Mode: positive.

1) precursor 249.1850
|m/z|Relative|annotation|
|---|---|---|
|118.0780|0.16|C9H10+•|
|133.1013|0.04|C10H13+|
|150.0676|0.14|C9H10O2+•|
|160.1247|0.11|C12H16+•|
|161.0961|1.00|C11H13O+|
|162.0994|0.03||
|176.1196|0.19|C12H16O+•|
|249.1849|0.11|C16H25O2+ precursor|
-> The ion is C16H25O2+. RT = 1679 s

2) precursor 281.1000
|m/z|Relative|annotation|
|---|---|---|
|57.0707|0.16|C4H9+|
|125.0598|0.11|C7H9O2+|
|141.0546|0.09|C7H9O3+|
|149.0233|0.92|C8H5O3+|
|150.0266|0.91||
|207.0651|0.10|C11H11O4+|
|235.0600|0.10||
|235.0963|0.27||
|263.0912|1.00|C12H16NaO5+|
|281.1018|0.22|C12H18NaO6+ precursor|
-> The ion is C12H18NaO6+. Another ion of the same compound would help confirm this. RT = 1684 s

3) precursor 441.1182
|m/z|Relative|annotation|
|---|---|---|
|231.0652|0.12|C13H11O4+|
|257.0807|0.12|C15H13O4+|
|259.0600|0.53|C14H11O5+|
|273.0758|0.12|C15H13O5+|
|353.1032|0.14|C20H17O6+|
|381.0968|0.23|C21H17O7+|
|395.1124|0.40|C22H19O7+|
|405.0963|0.12|C23H17O7+|
|423.1072|1.00|C23H19O8+|
|441.1177|0.97|C23H21O9+ precursor|
-> Likely formula C23H20O9 ([M+H]+, ion C23H21O9+). RT = 1688 s

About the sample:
Species: Aspergillus nidulans
Mass spectrometer: Q Exactive
Preparation in this study: Organic solvent extracts of fungal cultures analysed by LC-MS/MS on a Q Exactive.
Strain: FGSC A4
Extract: organic solvent extract
Genotype: rpdA knockdown
Project: Effect of HDAC inhibition on metabolome of Aspergillus nidulans and discovery of many aspercryptins
Keywords: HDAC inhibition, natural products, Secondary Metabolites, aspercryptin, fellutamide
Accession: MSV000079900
